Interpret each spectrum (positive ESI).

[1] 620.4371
87.040 -> I=2, 87.061 -> I=2, 89.055 -> I=12, 113.132 -> I=3 C8H17+, 121.062 -> I=5, 122.065 -> I=4, 133.083 -> I=6, 165.086 -> I=6, 166.090 -> I=4, 175.093 -> I=2, 175.112 -> I=2 C12H15O+, 176.125 -> I=3, 177.114 -> I=4, 188.062 -> I=2, 209.118 -> I=5 C12H17O3+, 233.189 -> I=16, 234.197 -> I=4, 265.162 -> I=2 C12H25O6+, 277.215 -> I=18 C18H29O2+, 278.224 -> I=3, 321.238 -> I=3, 375.201 -> I=3 C18H31O8+, 391.188 -> I=2, 427.323 -> I=3, 603.408 -> I=12 C32H59O10+ loss of NH3, 604.389 -> I=3, 605.435 -> I=2, 620.439 -> I=100 precursor
ID: Ion formula C32H62NO10+; adduct and structure open. Eluted at 516 s.

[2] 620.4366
87.040 -> I=2, 89.055 -> I=11, 91.041 -> I=1, 121.062 -> I=5, 131.070 -> I=2 C6H11O3+, 133.083 -> I=13, 135.117 -> I=1 C10H15+, 147.074 -> I=3, 149.091 -> I=2, 163.108 -> I=2, 177.107 -> I=6, 188.068 -> I=2, 193.119 -> I=1, 209.118 -> I=2 C12H17O3+, 233.187 -> I=9, 277.215 -> I=11 C18H29O2+, 278.224 -> I=4, 303.234 -> I=1, 321.246 -> I=2, 419.223 -> I=1 C20H35O9+, 491.231 -> I=1, 491.280 -> I=4 C24H43O10+ loss of C8H19N, 491.350 -> I=1, 603.412 -> I=23 C32H59O10+ loss of NH3, 604.407 -> I=5 C31H58NO10+ loss of CH4, 605.416 -> I=3, 617.498 -> I=1, 620.437 -> I=100 precursor
ID: Ion formula C32H62NO10+; adduct and structure open. Eluted at 472 s.

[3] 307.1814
105.067 -> I=1, 131.083 -> I=1, 146.106 -> I=1, 147.053 -> I=3 C8H7N2O+ loss of C12H16, 148.054 -> I=1, 161.130 -> I=23 C12H17+ loss of C8H6N2O, 162.132 -> I=4, 305.159 -> I=1, 307.182 -> I=100 precursor
ID: Fenazaquin, C20H22N2O, [M+H]+, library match (level 2). SMILES CC(C)(C)c1ccc(CCOc2ncnc3ccccc23)cc1. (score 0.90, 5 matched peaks). Eluted at 496 s.

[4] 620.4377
89.056 -> I=12, 121.061 -> I=6, 122.070 -> I=2, 130.074 -> I=2, 131.067 -> I=2, 133.084 -> I=11, 147.077 -> I=5, 149.131 -> I=1 C11H17+, 165.089 -> I=6 C10H13O2+, 171.063 -> I=1, 177.114 -> I=5, 227.134 -> I=1, 233.187 -> I=9, 234.190 -> I=3, 259.209 -> I=2, 277.215 -> I=12 C18H29O2+, 278.219 -> I=4, 321.243 -> I=4 C20H33O3+, 322.237 -> I=2 C19H32NO3+, 326.712 -> I=2, 359.209 -> I=2, 478.286 -> I=2, 491.287 -> I=3 C24H43O10+ loss of C8H19N, 537.341 -> I=3, 603.410 -> I=21 C32H59O10+ loss of NH3, 604.420 -> I=5, 605.423 -> I=2, 620.441 -> I=100 precursor
ID: Ion formula C32H62NO10+; adduct and structure open. Eluted at 568 s.

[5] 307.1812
131.085 -> I=1, 146.106 -> I=1, 147.054 -> I=4 C8H7N2O+ loss of C12H16, 161.131 -> I=24 C12H17+ loss of C8H6N2O, 162.133 -> I=3, 307.181 -> I=100 precursor
ID: Ion formula C20H23N2O+; adduct and structure open. Class: Diazanaphthalenes. Eluted at 495 s.

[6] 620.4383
87.042 -> I=1, 89.055 -> I=5, 91.070 -> I=1, 121.061 -> I=4, 133.084 -> I=7, 135.076 -> I=1, 150.065 -> I=1, 161.096 -> I=1 C11H13O+, 165.090 -> I=2 C10H13O2+, 167.109 -> I=1, 175.094 -> I=1 C8H15O4+, 177.112 -> I=2 C8H17O4+, 209.119 -> I=3, 211.128 -> I=1, 221.146 -> I=1, 233.199 -> I=3, 234.195 -> I=1, 247.931 -> I=1, 265.162 -> I=1 C12H25O6+, 275.204 -> I=1, 277.216 -> I=6 C18H29O2+, 278.225 -> I=3, 371.221 -> I=1, 491.274 -> I=2, 603.410 -> I=16 C32H59O10+ loss of NH3, 604.417 -> I=9, 618.431 -> I=1, 620.438 -> I=100
ID: Ion formula C32H62NO10+; adduct and structure open. Class: Benzene and substituted derivatives. Eluted at 545 s.

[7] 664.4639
87.039 -> I=3, 89.055 -> I=10, 90.059 -> I=2, 121.062 -> I=4, 133.084 -> I=10, 134.087 -> I=2, 135.079 -> I=1 C9H11O+, 147.078 -> I=3, 149.094 -> I=1, 165.088 -> I=4, 167.106 -> I=1 C10H15O2+, 175.095 -> I=1 C8H15O4+, 177.114 -> I=4, 209.118 -> I=2 C12H17O3+, 211.134 -> I=1, 217.167 -> I=1, 221.142 -> I=1, 233.189 -> I=14, 234.193 -> I=2, 259.207 -> I=1 C18H27O+, 265.163 -> I=1 C12H25O6+, 277.215 -> I=13 C18H29O2+, 278.219 -> I=3, 321.242 -> I=2 C20H33O3+, 353.222 -> I=1 C27H29+, 647.438 -> I=14 C34H63O11+ loss of NH3, 648.437 -> I=5, 664.464 -> I=100 precursor
ID: Ion formula C34H66NO11+; adduct and structure open. Another ion of the same compound would help confirm this. Eluted at 454 s.

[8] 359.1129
80.944 -> I=4, 162.066 -> I=5, 163.082 -> I=2, 183.028 -> I=3 C8H7O5+ loss of C11H12O2, 197.046 -> I=4, 216.923 -> I=3, 225.058 -> I=3, 254.057 -> I=5, 256.936 -> I=2, 270.089 -> I=2, 281.054 -> I=3, 296.037 -> I=3, 297.038 -> I=2 C16H9O6+ loss of C3H10O, 298.082 -> I=13, 298.111 -> I=5, 299.087 -> I=4, 301.055 -> I=3, 314.078 -> I=5, 315.087 -> I=7 C17H15O6+ loss of C2H4O, 326.072 -> I=9, 328.057 -> I=8, 329.061 -> I=7, 343.077 -> I=7 C18H15O7+ loss of CH4, 344.087 -> I=23, 345.089 -> I=4, 345.962 -> I=2, 355.686 -> I=2, 359.112 -> I=100 precursor
ID: Ion C19H19O7+, likely [M+H]+ of C19H18O7; structure open. Eluted at 340 s.
Possible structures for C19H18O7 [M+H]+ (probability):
0.06 5-Hydroxy-3',4',7,8-tetramethoxyflavone, COc1ccc(-c2cc(=O)c3c(O)cc(OC)c(OC)c3o2)cc1OC
0.05 COc1cc(OC)c2c(=O)c(O)c(-c3ccc(OC)c(OC)c3)oc2c1
0.89 none of these

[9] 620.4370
89.054 -> I=7, 121.062 -> I=3, 131.056 -> I=2, 131.069 -> I=2 C6H11O3+, 133.084 -> I=14, 134.088 -> I=2, 147.077 -> I=4, 150.140 -> I=2, 165.090 -> I=4 C10H13O2+, 177.113 -> I=6, 192.108 -> I=2, 231.059 -> I=2, 233.190 -> I=11, 234.194 -> I=3, 259.119 -> I=3 C12H19O6+, 260.218 -> I=2, 277.215 -> I=7 C18H29O2+, 278.220 -> I=2, 292.847 -> I=2, 297.171 -> I=2, 303.245 -> I=2, 321.239 -> I=2 C20H33O3+, 491.259 -> I=3, 603.364 -> I=2, 603.410 -> I=21 C32H59O10+ loss of NH3, 604.415 -> I=5, 605.398 -> I=2, 620.437 -> I=100 precursor
ID: Ion formula C32H62NO10+; adduct and structure open. Class: Benzene and substituted derivatives. Eluted at 509 s.

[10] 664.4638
87.040 -> I=4, 89.055 -> I=21, 133.082 -> I=10, 144.073 -> I=3, 150.062 -> I=6, 165.091 -> I=6 C10H13O2+, 177.110 -> I=9 C8H17O4+, 183.109 -> I=3, 208.136 -> I=5, 209.114 -> I=4, 215.087 -> I=8, 221.137 -> I=6 C10H21O5+, 233.191 -> I=25, 259.209 -> I=3, 277.224 -> I=9, 296.186 -> I=4 C16H26NO4+, 303.218 -> I=3, 309.192 -> I=7, 331.164 -> I=3, 370.232 -> I=4, 463.256 -> I=3 C22H39O10+, 535.317 -> I=4, 622.247 -> I=4, 630.202 -> I=3, 647.437 -> I=17 C34H63O11+ loss of NH3, 648.428 -> I=13 C33H62NO11+ loss of CH4, 648.486 -> I=3, 664.462 -> I=100 precursor
ID: Ion formula C34H66NO11+; adduct and structure open. Another ion of the same compound would help confirm this. Eluted at 450 s.

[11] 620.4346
89.055 -> I=5, 121.066 -> I=3, 133.082 -> I=8, 147.056 -> I=1, 147.076 -> I=3, 149.092 -> I=1, 150.067 -> I=2, 165.088 -> I=4, 177.113 -> I=3 C8H17O4+, 191.109 -> I=2, 209.118 -> I=2, 210.121 -> I=1, 231.174 -> I=2 C16H23O+, 233.188 -> I=14, 234.197 -> I=3, 235.134 -> I=1, 247.212 -> I=2, 255.155 -> I=1, 277.219 -> I=10, 278.219 -> I=3, 279.168 -> I=1, 321.239 -> I=2 C20H33O3+, 391.281 -> I=1, 559.379 -> I=2 C30H55O9+ loss of C2H7NO, 603.405 -> I=26 C32H59O10+ loss of NH3, 604.403 -> I=5 C31H58NO10+ loss of CH4, 610.217 -> I=1, 620.436 -> I=100 precursor
ID: Ion formula C32H62NO10+; adduct and structure open. Eluted at 597 s.

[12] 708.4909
87.039 -> I=2, 89.056 -> I=13, 107.080 -> I=1, 121.062 -> I=4, 133.084 -> I=16, 135.079 -> I=1 C9H11O+, 147.080 -> I=4 C10H11O+, 149.086 -> I=1, 159.117 -> I=1 C12H15+, 163.108 -> I=2, 165.088 -> I=3, 166.097 -> I=1, 177.112 -> I=5 C8H17O4+, 231.178 -> I=1, 233.190 -> I=19, 234.190 -> I=4, 255.161 -> I=1, 259.208 -> I=1, 262.101 -> I=1, 277.218 -> I=13 C18H29O2+, 278.214 -> I=3, 287.149 -> I=1 C14H23O6+, 321.250 -> I=2, 647.439 -> I=1 C34H63O11+ loss of C2H7NO, 691.468 -> I=12, 692.462 -> I=2, 693.466 -> I=1, 708.490 -> I=100 precursor
ID: Ion C36H70NO12+, likely [M+NH4]+ of C36H66O12; structure open. Eluted at 456 s.
Possible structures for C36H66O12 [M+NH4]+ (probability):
0.51 Octoxynol-11, CC(C)(C)CC(C)(C)c1ccc(OCCOCCOCCOCCOCCOCCOCCOCCOCCOCCOCCO)cc1
0.11 CCCCCCCCc1ccc(OCCOCCOCCOCCOCCOCCOCCOCCOCCOCCOCCO)cc1
0.38 none of these

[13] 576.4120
81.021 -> I=2, 89.054 -> I=15, 119.086 -> I=3 C9H11+, 121.058 -> I=6, 133.062 -> I=3, 133.084 -> I=5, 133.108 -> I=3, 134.082 -> I=6, 135.041 -> I=2, 147.076 -> I=7, 165.053 -> I=2 C9H9O3+, 165.090 -> I=9 C10H13O2+, 221.134 -> I=5 C17H17+, 227.125 -> I=2 C12H19O4+, 232.039 -> I=2, 233.188 -> I=27, 234.194 -> I=8, 235.199 -> I=3, 277.215 -> I=12 C18H29O2+, 278.221 -> I=3, 321.240 -> I=4, 447.270 -> I=6, 448.271 -> I=3, 515.357 -> I=2 C28H51O8+ loss of C2H7NO, 559.384 -> I=44 C30H55O9+ loss of NH3, 560.375 -> I=10 C29H54NO9+ loss of CH4, 561.393 -> I=4, 576.408 -> I=100 precursor
ID: Ion formula C30H58NO9+; adduct and structure open. Eluted at 554 s.

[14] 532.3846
80.940 -> I=2, 87.038 -> I=2, 89.054 -> I=7, 117.064 -> I=2, 121.060 -> I=8, 132.042 -> I=2, 133.081 -> I=12, 147.081 -> I=3 C10H11O+, 165.087 -> I=4, 173.993 -> I=2, 177.116 -> I=8, 178.102 -> I=2, 209.108 -> I=3, 210.124 -> I=2, 221.135 -> I=2, 233.187 -> I=27, 233.221 -> I=2, 277.196 -> I=4 C21H25+, 277.219 -> I=10, 278.224 -> I=4, 279.158 -> I=3 C16H23O4+, 321.243 -> I=4, 395.187 -> I=2, 403.232 -> I=13 C20H35O8+ loss of C8H19N, 515.357 -> I=35 C28H51O8+ loss of NH3, 516.365 -> I=8, 517.383 -> I=2, 532.383 -> I=100
ID: Ion formula C28H54NO8+; adduct and structure open. Class: Benzene and substituted derivatives. Eluted at 619 s.

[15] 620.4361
89.055 -> I=10, 117.067 -> I=2, 119.080 -> I=2, 121.059 -> I=2, 131.070 -> I=2 C6H11O3+, 133.084 -> I=10, 147.076 -> I=3, 149.092 -> I=2, 165.092 -> I=4 C10H13O2+, 177.112 -> I=7 C8H17O4+, 179.131 -> I=2, 221.135 -> I=2, 233.189 -> I=16, 234.192 -> I=5, 253.148 -> I=2, 259.208 -> I=2, 277.216 -> I=16 C18H29O2+, 278.212 -> I=7 C17H28NO2+, 279.169 -> I=2, 321.244 -> I=2, 351.770 -> I=2, 359.212 -> I=2, 403.230 -> I=2 C20H35O8+, 491.282 -> I=3 C24H43O10+ loss of C8H19N, 492.283 -> I=2, 603.412 -> I=22 C32H59O10+ loss of NH3, 604.411 -> I=4, 620.438 -> I=100 precursor
ID: Ion formula C32H62NO10+; adduct and structure open. Class: Benzene and substituted derivatives. Eluted at 599 s.

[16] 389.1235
130.045 -> I=1, 166.023 -> I=1, 169.012 -> I=1 C7H5O5+, 196.945 -> I=1, 199.026 -> I=1, 215.022 -> I=2, 228.041 -> I=1, 246.951 -> I=1, 246.984 -> I=1, 313.071 -> I=1 C17H13O6+ loss of C3H8O2, 316.048 -> I=1, 327.087 -> I=3 C18H15O6+ loss of C2H6O2, 330.034 -> I=1, 336.940 -> I=1, 338.817 -> I=1, 339.098 -> I=1, 341.064 -> I=9 C18H13O7+ loss of C2H8O, 345.093 -> I=1 C18H17O7+ loss of C2H4O, 347.032 -> I=1, 356.087 -> I=2, 358.068 -> I=1, 359.075 -> I=23 C18H15O8+ loss of C2H6, 360.079 -> I=3, 361.079 -> I=1, 371.236 -> I=2, 373.092 -> I=1 C19H17O8+ loss of CH4, 374.105 -> I=2, 389.124 -> I=100 precursor
ID: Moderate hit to 5-Demethylnobiletin, COc1ccc(-c2cc(=O)c3c(O)c(OC)c(OC)c(OC)c3o2)cc1OC; C20H20O8 as [M+H]+. The formula is firmer than the structure. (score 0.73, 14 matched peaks). Eluted at 361 s.

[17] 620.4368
87.039 -> I=2, 89.055 -> I=7, 90.059 -> I=1, 107.073 -> I=2, 121.061 -> I=3, 133.083 -> I=9, 147.076 -> I=2, 149.094 -> I=5 C10H13O+, 163.112 -> I=1 C11H15O+, 165.093 -> I=3, 177.114 -> I=6, 191.105 -> I=3 C12H15O2+, 199.092 -> I=2, 207.122 -> I=1 C9H19O5+, 209.110 -> I=1, 211.132 -> I=1 C12H19O3+, 233.190 -> I=14, 277.218 -> I=10 C18H29O2+, 303.242 -> I=1, 309.198 -> I=1, 321.240 -> I=4 C20H33O3+, 353.208 -> I=1, 491.280 -> I=2 C24H43O10+ loss of C8H19N, 513.270 -> I=1, 603.412 -> I=15 C32H59O10+ loss of NH3, 604.419 -> I=4, 605.408 -> I=2, 620.439 -> I=100 precursor
ID: Ion formula C32H62NO10+; adduct and structure open. Class: Benzene and substituted derivatives. Eluted at 598 s.

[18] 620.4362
89.057 -> I=9, 121.060 -> I=4, 121.078 -> I=1, 133.083 -> I=11, 137.056 -> I=1, 147.076 -> I=2, 149.092 -> I=2, 163.108 -> I=1, 165.087 -> I=1, 167.102 -> I=2, 175.096 -> I=2 C8H15O4+, 177.111 -> I=3 C8H17O4+, 187.029 -> I=1, 216.092 -> I=2, 233.188 -> I=15, 234.191 -> I=1, 277.215 -> I=13 C18H29O2+, 278.223 -> I=4, 303.153 -> I=1, 321.245 -> I=2, 353.216 -> I=3 C16H33O8+, 491.281 -> I=2 C24H43O10+ loss of C8H19N, 559.378 -> I=1 C30H55O9+ loss of C2H7NO, 603.413 -> I=19 C32H59O10+ loss of NH3, 604.409 -> I=5 C31H58NO10+ loss of CH4, 605.398 -> I=1, 618.406 -> I=2, 620.437 -> I=100 precursor
ID: Ion formula C32H62NO10+; adduct and structure open. Eluted at 471 s.

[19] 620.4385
87.044 -> I=2 C4H7O2+, 89.055 -> I=12, 119.080 -> I=2, 121.062 -> I=8, 121.096 -> I=2, 133.082 -> I=10, 134.082 -> I=3, 147.081 -> I=3 C10H11O+, 149.094 -> I=2, 159.115 -> I=2 C12H15+, 161.119 -> I=2, 165.089 -> I=6 C10H13O2+, 177.110 -> I=2 C8H17O4+, 209.124 -> I=3, 233.189 -> I=6, 234.190 -> I=3, 246.829 -> I=1, 277.216 -> I=13 C18H29O2+, 278.214 -> I=3, 327.240 -> I=2, 409.302 -> I=2, 491.286 -> I=2 C24H43O10+ loss of C8H19N, 526.566 -> I=2, 553.284 -> I=2, 556.366 -> I=2, 603.413 -> I=14 C32H59O10+ loss of NH3, 604.407 -> I=3 C31H58NO10+ loss of CH4, 620.439 -> I=100 precursor
ID: Ion formula C32H62NO10+; adduct and structure open. Class: Phenol ethers. Eluted at 469 s.

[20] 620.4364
89.053 -> I=5, 90.059 -> I=2, 121.061 -> I=2, 133.082 -> I=11, 147.077 -> I=2, 149.090 -> I=2, 159.078 -> I=2, 165.091 -> I=4 C10H13O2+, 177.107 -> I=2, 191.084 -> I=2 C15H11+, 209.115 -> I=4 C12H17O3+, 233.187 -> I=12, 234.193 -> I=3, 255.159 -> I=1 C14H23O4+, 262.103 -> I=2, 277.217 -> I=15 C18H29O2+, 278.219 -> I=5, 279.156 -> I=1 C16H23O4+, 321.236 -> I=2, 415.471 -> I=2, 442.757 -> I=2, 463.164 -> I=1, 491.288 -> I=5 C24H43O10+ loss of C8H19N, 494.320 -> I=2, 603.407 -> I=24 C32H59O10+ loss of NH3, 604.404 -> I=5 C31H58NO10+ loss of CH4, 604.465 -> I=2, 620.434 -> I=100 precursor
ID: Ion formula C32H62NO10+; adduct and structure open. Eluted at 487 s.

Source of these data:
Source: Citrus sinensis
Mass spectrometer: maXis 4G
Material: leaf
Extract: ethanol (100%)
Dataset: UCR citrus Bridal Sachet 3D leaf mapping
